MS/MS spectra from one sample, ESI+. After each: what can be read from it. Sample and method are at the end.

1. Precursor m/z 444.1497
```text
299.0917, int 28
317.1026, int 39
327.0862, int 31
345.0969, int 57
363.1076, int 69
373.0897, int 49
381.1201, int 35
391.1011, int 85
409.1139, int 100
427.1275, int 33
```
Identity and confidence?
Likely formula C19H22O11 ([M+NH4]+, ion C19H26NO11+). RT = 0.8 min.
Peak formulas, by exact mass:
299.0917 C17H15O5+
317.1026 C17H17O6+
327.0862 C18H15O6+
345.0969 C18H17O7+ (loss of CH9NO4)
363.1076 C18H19O8+ (loss of CH7NO3)
409.1139 C19H21O10+ (loss of H2O + NH3)

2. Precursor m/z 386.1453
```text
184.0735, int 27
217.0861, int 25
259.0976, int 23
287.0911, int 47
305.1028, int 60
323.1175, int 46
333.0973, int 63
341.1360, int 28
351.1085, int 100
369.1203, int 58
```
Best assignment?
Likely formula C17H20O9 ([M+NH4]+, ion C17H24NO9+). RT = 0.8 min.
Peak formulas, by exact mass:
184.0735 C9H12O4+•
217.0861 C13H13O3+
259.0976 C15H15O4+
287.0911 C16H15O5+ (loss of CH9NO4)
305.1028 C16H17O6+ (loss of CH7NO3)
333.0973 C17H17O7+ (loss of 2 H2O + NH3)
351.1085 C17H19O8+ (loss of H2O + NH3)

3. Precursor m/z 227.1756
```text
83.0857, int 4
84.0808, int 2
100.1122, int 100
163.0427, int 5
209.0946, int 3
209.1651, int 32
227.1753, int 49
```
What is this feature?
Ion formula C12H23N2O2+; adduct and structure open. RT = 0.8 min.
Peak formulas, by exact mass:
100.1122 C6H14N+
209.1651 C12H21N2O+ (loss of H2O)
227.1753 precursor

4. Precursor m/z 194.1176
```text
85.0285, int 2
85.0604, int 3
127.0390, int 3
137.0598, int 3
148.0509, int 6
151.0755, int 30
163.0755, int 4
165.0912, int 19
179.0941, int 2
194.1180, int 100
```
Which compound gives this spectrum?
Ion formula C11H16NO2+; adduct and structure open. Likely class: Tetrahydroisoquinolines. RT = 1.0 min.
Peak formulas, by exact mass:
85.0285 C4H5O2+
137.0598 C8H9O2+ (loss of C3H7N)
151.0755 C9H11O2+ (loss of C2H5N)
163.0755 C10H11O2+ (loss of CH5N)
165.0912 C10H13O2+ (loss of CH3N)
194.1180 precursor

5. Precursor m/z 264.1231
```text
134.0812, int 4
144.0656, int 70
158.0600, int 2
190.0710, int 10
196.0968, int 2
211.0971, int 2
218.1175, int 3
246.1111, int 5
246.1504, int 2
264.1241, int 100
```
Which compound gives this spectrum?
Likely formula C14H17NO4 ([M+H]+, ion C14H18NO4+). RT = 1.0 min.
Candidates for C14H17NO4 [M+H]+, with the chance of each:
31% 2-morpholin-4-yl-4-oxo-4-phenylbutanoic acid, O=C(CC(C(=O)O)N1CCOCC1)c1ccccc1
69% none of these
Peak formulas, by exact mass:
134.0812 C5H12NO3+
144.0656 C6H10NO3+
218.1175 C13H16NO2+ (loss of CH2O2)
264.1241 precursor

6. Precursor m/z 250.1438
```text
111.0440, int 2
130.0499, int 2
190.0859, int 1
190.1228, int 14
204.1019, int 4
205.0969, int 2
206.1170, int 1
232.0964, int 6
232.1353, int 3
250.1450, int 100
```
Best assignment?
Ion formula C14H20NO3+; adduct and structure open. RT = 1.0 min.
Peak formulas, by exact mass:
111.0440 C6H7O2+
130.0499 C5H8NO3+
190.0859 C11H12NO2+ (loss of C3H8O)
190.1228 C12H16NO+ (loss of C2H4O2)
204.1019 C12H14NO2+ (loss of C2H6O)
206.1170 C12H16NO2+ (loss of C2H4O)
250.1450 precursor

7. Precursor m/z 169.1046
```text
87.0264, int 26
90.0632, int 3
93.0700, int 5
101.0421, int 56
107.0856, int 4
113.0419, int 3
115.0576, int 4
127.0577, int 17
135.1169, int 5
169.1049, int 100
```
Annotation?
Ion formula C10H17S+; adduct and structure open. RT = 1.0 min.
Peak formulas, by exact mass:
87.0264 C4H7S+ (loss of C6H10)
93.0700 C7H9+ (loss of C3H8S)
101.0421 C5H9S+ (loss of C5H8)
107.0856 C8H11+ (loss of C2H6S)
113.0419 C6H9S+ (loss of C4H8)
115.0576 C6H11S+ (loss of C4H6)
127.0577 C7H11S+ (loss of C3H6)
135.1169 C10H15+ (loss of H2S)
169.1049 precursor

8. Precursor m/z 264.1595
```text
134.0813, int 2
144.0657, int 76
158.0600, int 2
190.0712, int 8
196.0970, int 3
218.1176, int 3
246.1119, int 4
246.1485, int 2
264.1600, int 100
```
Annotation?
Ion formula C15H22NO3+; adduct and structure open. RT = 1.1 min.
Peak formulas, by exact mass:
144.0657 C6H10NO3+
264.1600 precursor

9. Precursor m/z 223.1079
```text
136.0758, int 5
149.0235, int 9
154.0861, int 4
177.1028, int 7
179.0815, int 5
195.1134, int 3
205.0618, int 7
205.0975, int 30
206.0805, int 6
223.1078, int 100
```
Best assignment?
Ion formula C11H15N2O3+; adduct and structure open. RT = 1.1 min.
Peak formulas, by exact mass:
136.0758 C8H10NO+ (loss of C3H5NO2)
149.0235 C8H5O3+ (loss of C3H10N2)
154.0861 C8H12NO2+ (loss of C3H3NO)
177.1028 C10H13N2O+ (loss of CH2O2)
179.0815 C9H11N2O2+ (loss of C2H4O)
195.1134 C10H15N2O2+ (loss of CO)
205.0975 C11H13N2O2+ (loss of H2O)
206.0805 C11H12NO3+ (loss of NH3)
223.1078 precursor

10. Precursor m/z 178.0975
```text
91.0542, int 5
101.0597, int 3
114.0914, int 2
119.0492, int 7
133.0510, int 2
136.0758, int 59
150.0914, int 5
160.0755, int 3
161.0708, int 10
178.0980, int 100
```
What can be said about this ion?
Ion formula C9H12N3O+; adduct and structure open. RT = 1.1 min.
Peak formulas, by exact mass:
91.0542 C7H7+ (loss of C2H5N3O)
119.0492 C8H7O+ (loss of CH5N3)
136.0758 C8H10NO+ (loss of CH2N2)
161.0708 C9H9N2O+ (loss of NH3)
178.0980 precursor

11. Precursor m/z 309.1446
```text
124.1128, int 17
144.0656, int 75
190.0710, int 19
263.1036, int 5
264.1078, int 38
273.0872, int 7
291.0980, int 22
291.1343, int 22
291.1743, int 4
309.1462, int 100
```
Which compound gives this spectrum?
Ion formula C15H21N2O5+; adduct and structure open. RT = 1.1 min.
Peak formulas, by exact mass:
124.1128 C8H14N+
144.0656 C6H10NO3+
190.0710 C7H12NO5+
263.1036 C13H15N2O4+ (loss of C2H6O)
291.1343 C15H19N2O4+ (loss of H2O)
309.1462 precursor

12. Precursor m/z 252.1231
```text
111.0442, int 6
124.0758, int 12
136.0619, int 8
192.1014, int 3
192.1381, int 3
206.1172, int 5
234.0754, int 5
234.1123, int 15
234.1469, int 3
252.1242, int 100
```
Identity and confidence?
Ion formula C13H18NO4+; adduct and structure open. RT = 1.1 min.
Peak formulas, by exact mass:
111.0442 C6H7O2+
124.0758 C7H10NO+
192.1014 C11H14NO2+ (loss of C2H4O2)
206.1172 C12H16NO2+ (loss of CH2O2)
234.1123 C13H16NO3+ (loss of H2O)
252.1242 precursor

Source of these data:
Source given for the study: Ocean Environmental Samples
MS platform: Q Exactive
Study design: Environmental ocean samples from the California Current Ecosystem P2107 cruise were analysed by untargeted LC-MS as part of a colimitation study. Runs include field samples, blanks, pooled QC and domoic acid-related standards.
This injection: method: Q Exactive
Study: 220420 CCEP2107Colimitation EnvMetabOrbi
